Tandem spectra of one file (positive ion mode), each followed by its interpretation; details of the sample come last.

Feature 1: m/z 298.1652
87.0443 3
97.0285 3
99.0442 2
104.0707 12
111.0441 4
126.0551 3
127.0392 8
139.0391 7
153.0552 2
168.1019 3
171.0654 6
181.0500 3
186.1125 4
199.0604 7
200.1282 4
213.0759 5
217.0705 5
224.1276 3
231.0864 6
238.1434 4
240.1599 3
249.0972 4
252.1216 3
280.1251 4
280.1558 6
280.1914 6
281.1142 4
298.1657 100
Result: Ion formula C15H24NO5+; adduct and structure open. Observed at 0.7 min.
Annotated peaks: 298.1657 = C15H24NO5+ (precursor) | 240.1599 = C13H22NO3+ | 238.1434 = C13H20NO3+ | 224.1276 = C12H18NO3+ | 213.0759 = C10H13O5+ | 200.1282 = C10H18NO3+ | 199.0604 = C9H11O5+ | 186.1125 = C9H16NO3+ | 181.0500 = C9H9O4+ | 171.0654 = C8H11O4+ | 168.1019 = C9H14NO2+ | 153.0552 = C8H9O3+ | 139.0391 = C7H7O3+ | 127.0392 = C6H7O3+ | 126.0551 = C6H8NO2+ | 111.0441 = C6H7O2+ | 104.0707 = C4H10NO2+ | 99.0442 = C5H7O2+ | 97.0285 = C5H5O2+ | 87.0443 = C4H7O2+

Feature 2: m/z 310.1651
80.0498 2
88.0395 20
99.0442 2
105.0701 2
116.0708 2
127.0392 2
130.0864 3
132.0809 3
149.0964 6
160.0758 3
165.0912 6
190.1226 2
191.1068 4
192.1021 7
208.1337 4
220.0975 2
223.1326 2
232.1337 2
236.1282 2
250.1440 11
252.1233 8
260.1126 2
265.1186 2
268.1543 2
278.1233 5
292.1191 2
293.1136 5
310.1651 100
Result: Ion formula C16H24NO5+; adduct and structure open. Observed at 0.7 min.
Annotated peaks: 310.1651 = C16H24NO5+ (precursor) | 268.1543 = C14H22NO4+ | 252.1233 = C13H18NO4+ | 250.1440 = C14H20NO3+ | 236.1282 = C13H18NO3+ | 232.1337 = C14H18NO2+ | 223.1326 = C13H19O3+ | 220.0975 = C12H14NO3+ | 208.1337 = C12H18NO2+ | 192.1021 = C11H14NO2+ | 191.1068 = C12H15O2+ | 190.1226 = C12H16NO+ | 165.0912 = C10H13O2+ | 160.0758 = C10H10NO+ | 149.0964 = C10H13O+ | 132.0809 = C9H10N+ | 130.0864 = C6H12NO2+ | 127.0392 = C6H7O3+ | 116.0708 = C5H10NO2+ | 105.0701 = C8H9+ | 99.0442 = C5H7O2+ | 88.0395 = C3H6NO2+ | 80.0498 = C5H6N+

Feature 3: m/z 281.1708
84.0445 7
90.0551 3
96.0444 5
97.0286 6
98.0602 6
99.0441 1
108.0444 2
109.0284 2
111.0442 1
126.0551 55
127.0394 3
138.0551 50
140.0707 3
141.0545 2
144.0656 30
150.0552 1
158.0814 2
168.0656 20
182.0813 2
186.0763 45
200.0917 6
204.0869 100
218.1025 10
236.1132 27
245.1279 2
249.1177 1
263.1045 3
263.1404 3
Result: Likely formula C11H21NO6 ([M+NH4]+, ion C11H25N2O6+). Class: Organooxygen compounds. Observed at 0.8 min.
Annotated peaks: 236.1132 = C9H18NO6+ | 218.1025 = C9H16NO5+ | 204.0869 = C8H14NO5+ | 200.0917 = C9H14NO4+ | 186.0763 = C8H12NO4+ | 168.0656 = C8H10NO3+ | 144.0656 = C6H10NO3+ | 138.0551 = C7H8NO2+ | 126.0551 = C6H8NO2+ | 98.0602 = C5H8NO+ | 97.0286 = C5H5O2+ | 96.0444 = C5H6NO+ | 84.0445 = C4H6NO+
Possible structures for C11H21NO6 [M+NH4]+ (probability): CC(=O)NC1C(OC(C)C)OC(CO)C(O)C1O: 0.41 | CCCOC1OC(CO)C(O)C(O)C1NC(C)=O: 0.26 | none of these: 0.33

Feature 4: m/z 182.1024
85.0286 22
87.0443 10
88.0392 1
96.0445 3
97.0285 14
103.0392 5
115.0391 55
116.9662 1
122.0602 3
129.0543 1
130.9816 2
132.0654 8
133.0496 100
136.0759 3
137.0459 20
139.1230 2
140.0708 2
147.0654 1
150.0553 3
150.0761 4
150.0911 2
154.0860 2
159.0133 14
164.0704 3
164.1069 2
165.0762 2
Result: Likely formula C6H12O5 ([M+NH4]+, ion C6H16NO5+). Class: Organooxygen compounds. Observed at 0.9 min.
Annotated peaks: 133.0496 = C5H9O4+ | 115.0391 = C5H7O3+ | 103.0392 = C4H7O3+ | 97.0285 = C5H5O2+ | 87.0443 = C4H7O2+ | 85.0286 = C4H5O2+
Possible structures for C6H12O5 [M+NH4]+ (probability): Methyl alpha-arabinofuranoside, COC1OC(CO)C(O)C1O: 0.23 | COC1OCC(O)C(O)C1O: 0.21 | 2-(hydroxymethyl)-2-methoxyoxolane-3,4-diol, COC1(CO)OCC(O)C1O: 0.03 | 4-(hydroxymethyl)-2-methoxyoxolane-3,4-diol, COC1OCC(O)(CO)C1O (in silico): 0.03 | none of these: 0.50

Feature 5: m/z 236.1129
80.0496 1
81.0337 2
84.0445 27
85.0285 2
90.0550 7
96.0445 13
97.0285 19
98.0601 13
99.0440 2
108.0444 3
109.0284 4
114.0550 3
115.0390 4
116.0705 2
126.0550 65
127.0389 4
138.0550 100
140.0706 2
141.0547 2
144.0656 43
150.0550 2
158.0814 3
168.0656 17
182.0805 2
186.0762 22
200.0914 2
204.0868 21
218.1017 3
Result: Ion formula C9H18NO6+; adduct and structure open. Class: Organooxygen compounds. Possibly an in-source product of scan 3. Observed at 0.9 min.
Annotated peaks: 204.0868 = C8H14NO5+ | 186.0762 = C8H12NO4+ | 168.0656 = C8H10NO3+ | 144.0656 = C6H10NO3+ | 138.0550 = C7H8NO2+ | 127.0389 = C6H7O3+ | 126.0550 = C6H8NO2+ | 115.0390 = C5H7O3+ | 98.0601 = C5H8NO+ | 97.0285 = C5H5O2+ | 96.0445 = C5H6NO+ | 90.0550 = C3H8NO2+ | 84.0445 = C4H6NO+

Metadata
Source given for the study: Ocean Environmental Samples
Instrument: Q Exactive
Method: Q Exactive LC-MS
Data set: 220420 PlumesBlooms EnvMetabOrbi
